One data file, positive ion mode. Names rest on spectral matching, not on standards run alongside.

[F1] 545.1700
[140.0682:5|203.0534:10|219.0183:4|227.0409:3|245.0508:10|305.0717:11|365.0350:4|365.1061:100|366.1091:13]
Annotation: Ion formula C18H34NaO17+; adduct and structure open. This ion alone may not settle the call. Eluted at 0.3 min.
Fragment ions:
- 203.0534 = C6H12NaO6+
- 245.0508 = C6H13O10+
- 305.0717 = C8H17O12+
- 365.1061 = C12H22NaO11+

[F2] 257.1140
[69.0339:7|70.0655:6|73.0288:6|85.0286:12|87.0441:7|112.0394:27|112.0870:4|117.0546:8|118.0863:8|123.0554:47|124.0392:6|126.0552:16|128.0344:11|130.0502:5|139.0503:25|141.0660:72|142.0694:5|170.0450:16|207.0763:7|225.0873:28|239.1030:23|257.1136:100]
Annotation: Ion C11H17N2O5+, likely [M+H]+ of C11H16N2O5; structure open. Eluted at 0.3 min.
Possible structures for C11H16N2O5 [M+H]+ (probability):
- O=C1NC2OCCC2=CN1C1CC(O)C(CO)O1, p=4%
- NC(=O)c1cn(C2CC(O)C(CO)O2)cc1CO, p=4%
- edoxudine, CCc1cn(C2CC(O)C(CO)O2)c(=O)[nH]c1=O, p=3%
- none of these, p=89%
Fragment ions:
- 69.0339 = C4H5O+
- 70.0655 = C4H8N+
- 73.0288 = C3H5O2+
- 85.0286 = C4H5O2+
- 87.0441 = C4H7O2+
- 112.0394 = C5H6NO2+
- 117.0546 = C5H9O3+
- 118.0863 = C5H12NO2+
- 123.0554 = C6H7N2O+
- 124.0392 = C6H6NO2+
- 126.0552 = C6H8NO2+
- 128.0344 = C5H6NO3+
- 130.0502 = C5H8NO3+
- 139.0503 = C6H7N2O2+
- 141.0660 = C6H9N2O2+
- 170.0450 = C7H8NO4+ (loss of C4H9NO)
- 207.0763 = C10H11N2O3+ (loss of CH6O2)
- 225.0873 = C10H13N2O4+ (loss of CH4O)
- 239.1030 = C11H15N2O4+ (loss of H2O)
- 257.1136 = C11H17N2O5+ precursor

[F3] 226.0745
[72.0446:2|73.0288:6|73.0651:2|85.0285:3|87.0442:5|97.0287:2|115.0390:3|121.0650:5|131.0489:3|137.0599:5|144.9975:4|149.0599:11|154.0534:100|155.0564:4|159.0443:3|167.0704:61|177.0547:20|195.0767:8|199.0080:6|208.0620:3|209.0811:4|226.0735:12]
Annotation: Ion formula C7H16NO5S+; adduct and structure open. This ion alone may not settle the call. Eluted at 0.4 min.
Fragment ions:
- 73.0288 = C3H5O2+
- 87.0442 = C4H7O2+
- 154.0534 = C4H12NO3S+ (loss of C3H4O2)
- 226.0735 = C7H16NO5S+ precursor

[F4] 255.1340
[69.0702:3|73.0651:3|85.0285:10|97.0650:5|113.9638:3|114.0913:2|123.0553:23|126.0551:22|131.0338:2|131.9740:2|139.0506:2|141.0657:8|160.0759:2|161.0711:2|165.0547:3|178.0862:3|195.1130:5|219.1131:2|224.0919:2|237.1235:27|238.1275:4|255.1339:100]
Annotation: Ion formula C12H19N2O4+; adduct and structure open. Eluted at 0.4 min.
Fragment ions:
- 69.0702 = C5H9+
- 73.0651 = C4H9O+
- 85.0285 = C4H5O2+
- 97.0650 = C6H9O+
- 114.0913 = C6H12NO+
- 123.0553 = C6H7N2O+
- 126.0551 = C6H8NO2+
- 131.0338 = C5H7O4+
- 139.0506 = C6H7N2O2+
- 141.0657 = C6H9N2O2+
- 160.0759 = C10H10NO+ (loss of C2H9NO3)
- 161.0711 = C9H9N2O+ (loss of C3H10O3)
- 165.0547 = C9H9O3+ (loss of C3H10N2O)
- 178.0862 = C10H12NO2+ (loss of C2H7NO2)
- 195.1130 = C10H15N2O2+ (loss of C2H4O2)
- 219.1131 = C12H15N2O2+ (loss of 2 H2O)
- 224.0919 = C11H14NO4+ (loss of CH5N)
- 237.1235 = C12H17N2O3+ (loss of H2O)
- 255.1339 = C12H19N2O4+ precursor

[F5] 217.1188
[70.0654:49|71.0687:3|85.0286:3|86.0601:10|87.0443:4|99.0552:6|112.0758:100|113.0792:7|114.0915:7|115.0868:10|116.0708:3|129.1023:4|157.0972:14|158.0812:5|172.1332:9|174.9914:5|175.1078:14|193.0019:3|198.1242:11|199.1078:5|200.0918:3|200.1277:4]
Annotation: Neutral formula C9H16N2O4 ([M+H]+); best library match 2,5-Bis(acetylamino)pentanoic acid, SMILES CC(=O)NCCCC(NC(C)=O)C(=O)O. Eluted at 0.4 min.
Fragment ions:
- 70.0654 = C4H8N+
- 85.0286 = C4H5O2+
- 86.0601 = C4H8NO+
- 87.0443 = C4H7O2+
- 99.0552 = C4H7N2O+
- 112.0758 = C6H10NO+
- 114.0915 = C6H12NO+
- 115.0868 = C5H11N2O+
- 116.0708 = C5H10NO2+
- 129.1023 = C6H13N2O+ (loss of C3H4O3)
- 157.0972 = C7H13N2O2+ (loss of C2H4O2)
- 158.0812 = C7H12NO3+ (loss of C2H5NO)
- 175.1078 = C7H15N2O3+ (loss of C2H2O)
- 199.1078 = C9H15N2O3+ (loss of H2O)
- 200.0918 = C9H14NO4+ (loss of NH3)

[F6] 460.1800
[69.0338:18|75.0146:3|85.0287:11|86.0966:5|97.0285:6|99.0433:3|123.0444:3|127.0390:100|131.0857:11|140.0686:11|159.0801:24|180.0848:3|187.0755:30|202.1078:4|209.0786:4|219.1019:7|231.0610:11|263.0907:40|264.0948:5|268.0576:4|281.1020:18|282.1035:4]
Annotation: Ion C20H30NO11+, likely [M+NH4]+ of C20H26O11; structure open. Eluted at 1.6 min.
Fragment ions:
- 69.0338 = C4H5O+
- 85.0287 = C4H5O2+
- 97.0285 = C5H5O2+
- 127.0390 = C6H7O3+
- 131.0857 = C10H11+
- 159.0801 = C11H11O+
- 187.0755 = C12H11O2+
- 219.1019 = C13H15O3+
- 263.0907 = C14H15O5+
- 281.1020 = C14H17O6+

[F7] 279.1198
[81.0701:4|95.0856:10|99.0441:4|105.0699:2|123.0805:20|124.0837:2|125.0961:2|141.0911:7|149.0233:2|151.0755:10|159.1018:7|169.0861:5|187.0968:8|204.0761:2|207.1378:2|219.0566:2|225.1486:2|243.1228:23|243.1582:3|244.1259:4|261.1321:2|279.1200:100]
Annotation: Ion C13H20NaO5+, likely [M+Na]+ of C13H20O5; structure open. Eluted at 1.7 min.
Fragment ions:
- 81.0701 = C6H9+
- 95.0856 = C7H11+
- 99.0441 = C5H7O2+
- 105.0699 = C8H9+
- 125.0961 = C8H13O+
- 141.0911 = C8H13O2+
- 149.0233 = C8H5O3+
- 151.0755 = C9H11O2+
- 159.1018 = C8H15O3+
- 169.0861 = C9H13O3+
- 187.0968 = C9H15O4+ (loss of C4H5NaO)
- 243.1228 = C12H19O5+ (loss of CHNa)
- 279.1200 = C13H20NaO5+ precursor

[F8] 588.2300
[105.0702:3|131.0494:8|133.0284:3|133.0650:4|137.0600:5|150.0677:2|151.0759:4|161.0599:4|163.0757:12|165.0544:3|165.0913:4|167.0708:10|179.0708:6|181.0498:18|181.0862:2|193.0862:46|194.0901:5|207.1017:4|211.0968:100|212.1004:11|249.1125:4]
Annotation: Ion C26H38NO14+, likely [M+NH4]+ of C26H34O14; structure open. Eluted at 1.9 min.
Fragment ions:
- 131.0494 = C9H7O+
- 133.0650 = C9H9O+
- 137.0600 = C8H9O2+
- 163.0757 = C10H11O2+
- 167.0708 = C9H11O3+
- 179.0708 = C10H11O3+
- 181.0498 = C9H9O4+
- 193.0862 = C11H13O3+
- 207.1017 = C12H15O3+
- 211.0968 = C11H15O4+

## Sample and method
Species: Homo sapiens
Acquired on: Q Exactive
Material: arm skin swab
Extract: ethanol-water (9:1)
Time: day 8
Method: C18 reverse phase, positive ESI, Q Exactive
